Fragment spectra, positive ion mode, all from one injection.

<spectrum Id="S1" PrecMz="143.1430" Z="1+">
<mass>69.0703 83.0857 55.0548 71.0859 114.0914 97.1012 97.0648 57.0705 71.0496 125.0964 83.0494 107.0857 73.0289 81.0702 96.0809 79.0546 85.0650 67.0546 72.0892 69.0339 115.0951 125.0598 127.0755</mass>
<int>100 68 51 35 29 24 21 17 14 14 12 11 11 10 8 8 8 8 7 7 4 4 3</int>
<assignment>"C5H9+ (loss of C4H10O)" "C6H11+ (loss of C3H8O)" "C4H7+ (loss of C5H12O)" "C5H11+ (loss of C4H8O)" "" "C7H13+ (loss of C2H6O)" "" "C4H9+ (loss of C5H10O)" "C4H7O+ (loss of C5H12)" "" "" "" "" "C6H9+ (loss of C3H10O)" "" "" "C5H9O+ (loss of C4H10)" "C5H7+ (loss of C4H12O)" "" "" "" "" ""</assignment>
</spectrum>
C9H19O+; most likely C9H18O as [M+H]+. No structure assigned. Estimated probability 0.94. Observed at 30 s.

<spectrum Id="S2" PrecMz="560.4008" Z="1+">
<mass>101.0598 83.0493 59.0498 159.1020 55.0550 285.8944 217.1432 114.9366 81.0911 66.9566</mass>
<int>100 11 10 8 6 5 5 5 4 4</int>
<assignment>"C5H9O2+" "C5H7O+" "C3H7O+" "C8H15O3+" "C4H7+" "" "C11H21O4+" "" "" ""</assignment>
</spectrum>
C26H58NO11+; most likely C26H54O11 as [M+NH4]+. No structure assigned. Estimated probability 0.91. Observed at 220 s.

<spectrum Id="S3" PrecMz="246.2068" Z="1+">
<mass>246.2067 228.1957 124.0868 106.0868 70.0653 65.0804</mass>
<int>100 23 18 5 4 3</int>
<assignment>"C13H28NO3+ precursor" "C13H26NO2+ (loss of H2O)" "" "C4H12NO2+ (loss of C9H16O)" "C4H8N+ (loss of C9H20O3)" ""</assignment>
</spectrum>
Ion formula C13H28NO3+; adduct and structure open. Estimated probability 0.97. Observed at 114 s.
Possible structures for C13H27NO3 [M+H]+ (probability): CCCCCCCCC(O)CC(=O)NCCO (in silico) (10%) | N,N-bis(2-hydroxyethyl)nonanamide, CCCCCCCCC(=O)N(CCO)CCO (7%) | 6-heptyl-2-(hydroxymethyl)piperidine-3,4-diol, CCCCCCCC1CC(O)C(O)C(CO)N1 (6%) | 2-(hydroxymethyl)-5-octylpyrrolidine-3,4-diol, CCCCCCCCC1NC(CO)C(O)C1O (4%) | not listed (73%)

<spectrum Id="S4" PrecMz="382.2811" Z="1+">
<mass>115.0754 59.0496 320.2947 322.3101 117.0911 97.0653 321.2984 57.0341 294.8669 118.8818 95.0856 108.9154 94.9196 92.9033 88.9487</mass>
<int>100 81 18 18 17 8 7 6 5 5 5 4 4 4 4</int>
<assignment>"C6H11O2+" "C3H7O+" "" "" "C6H13O2+" "C6H9O+" "" "C3H5O+" "" "" "C7H11+" "" "" "" ""</assignment>
</spectrum>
C18H40NO7+; most likely C18H36O7 as [M+NH4]+. No structure assigned. Estimated probability 0.95. Observed at 201 s.

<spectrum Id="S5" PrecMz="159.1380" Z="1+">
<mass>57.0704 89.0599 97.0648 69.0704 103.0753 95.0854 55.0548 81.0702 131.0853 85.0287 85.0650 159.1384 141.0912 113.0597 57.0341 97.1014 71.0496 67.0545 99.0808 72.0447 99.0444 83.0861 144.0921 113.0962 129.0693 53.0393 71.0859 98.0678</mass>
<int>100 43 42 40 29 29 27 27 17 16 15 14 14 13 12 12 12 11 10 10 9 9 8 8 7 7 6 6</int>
<assignment>"C4H9+ (loss of C5H10O2)" "" "C6H9O+ (loss of C3H10O)" "C5H9+ (loss of C4H10O2)" "C5H11O2+ (loss of C4H8)" "C7H11+ (loss of C2H8O2)" "C4H7+ (loss of C5H12O2)" "C6H9+ (loss of C3H10O2)" "" "" "C5H9O+ (loss of C4H10O)" "C9H19O2+ precursor" "" "" "C3H5O+ (loss of C6H14O)" "C7H13+ (loss of C2H6O2)" "C4H7O+ (loss of C5H12O)" "C5H7+ (loss of C4H12O2)" "C6H11O+ (loss of C3H8O)" "" "" "C6H11+ (loss of C3H8O2)" "" "C7H13O+ (loss of C2H6O)" "" "C4H5+ (loss of C5H14O2)" "C5H11+ (loss of C4H8O2)" ""</assignment>
</spectrum>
C9H19O2+; most likely C9H18O2 as [M+H]+. No structure assigned. Estimated probability 0.95. Observed at 13 s.
Possible structures for C9H18O2 [M+H]+ (probability): Perlargonic acid, CCCCCCCCC(=O)O (11%) | 7-methyloctanoic acid, CC(C)CCCCCC(=O)O (9%) | 4-Methyl-octanoic Acid, CCCCC(C)CCC(=O)O (4%) | not listed (76%)

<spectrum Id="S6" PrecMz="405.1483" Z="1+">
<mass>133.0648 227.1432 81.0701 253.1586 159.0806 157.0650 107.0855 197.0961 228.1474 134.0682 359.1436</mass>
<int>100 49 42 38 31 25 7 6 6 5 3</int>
<assignment>"C9H9O+" "C16H19O+ (loss of C4H6N2O4S)" "C6H9+" "C18H21O+ (loss of C2H4N2O4S)" "C11H11O+" "C11H9O+" "C8H11+" "" "" "" ""</assignment>
</spectrum>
Ion C20H25N2O5S+; neutral C20H24N2O5S, RDBE 10; structure open. Observed at 188 s.

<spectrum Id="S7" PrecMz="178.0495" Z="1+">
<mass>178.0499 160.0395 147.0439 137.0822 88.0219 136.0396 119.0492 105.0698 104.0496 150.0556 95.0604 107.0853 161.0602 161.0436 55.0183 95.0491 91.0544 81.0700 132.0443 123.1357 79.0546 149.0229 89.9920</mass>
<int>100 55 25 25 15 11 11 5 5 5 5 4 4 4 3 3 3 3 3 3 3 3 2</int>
<assignment>"C9H8NO3+ precursor" "C9H6NO2+ (loss of H2O)" "" "" "" "C7H6NO2+ (loss of C2H2O)" "C8H7O+ (loss of CHNO2)" "" "C7H6N+ (loss of C2H2O3)" "C8H8NO2+ (loss of CO)" "" "" "" "" "C3H3O+ (loss of C6H5NO2)" "C6H7O+ (loss of C3HNO2)" "C7H7+ (loss of C2HNO3)" "" "C8H6NO+ (loss of CH2O2)" "" "C6H7+ (loss of C3HNO3)" "C8H5O3+ (loss of CH3N)" ""</assignment>
</spectrum>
Ion formula C9H8NO3+; adduct and structure open. Estimated probability 0.99. Observed at 5 s.

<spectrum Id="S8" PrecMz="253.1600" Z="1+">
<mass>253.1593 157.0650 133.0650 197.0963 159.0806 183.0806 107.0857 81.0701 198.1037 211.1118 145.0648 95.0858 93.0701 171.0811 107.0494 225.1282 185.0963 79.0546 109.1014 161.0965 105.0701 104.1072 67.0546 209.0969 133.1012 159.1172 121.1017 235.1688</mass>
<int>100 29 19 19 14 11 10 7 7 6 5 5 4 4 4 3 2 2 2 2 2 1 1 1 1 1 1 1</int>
<assignment>"C18H21O+ precursor" "C11H9O+ (loss of C7H12)" "C9H9O+ (loss of C9H12)" "C14H13O+ (loss of C4H8)" "C11H11O+ (loss of C7H10)" "C13H11O+ (loss of C5H10)" "C8H11+ (loss of C10H10O)" "C6H9+ (loss of C12H12O)" "C14H14O+•" "C15H15O+ (loss of C3H6)" "C10H9O+ (loss of C8H12)" "C7H11+ (loss of C11H10O)" "C7H9+ (loss of C11H12O)" "C12H11O+ (loss of C6H10)" "C7H7O+ (loss of C11H14)" "C16H17O+ (loss of C2H4)" "C13H13O+ (loss of C5H8)" "C6H7+ (loss of C12H14O)" "C8H13+ (loss of C10H8O)" "C11H13O+ (loss of C7H8)" "C8H9+ (loss of C10H12O)" "" "" "" "" "" "" ""</assignment>
</spectrum>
Ion formula C18H21O+; adduct and structure open. Estimated probability 1.00. May be an in-source fragment of S6. Observed at 188 s.

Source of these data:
Species: Homo sapiens
Acquired on: Q Exactive
Material: standard mix of compounds
Method: C18 positive ESI, Q Exactive
Run type: standard
Dataset: Amerindians UrbanizationGradient
Accession: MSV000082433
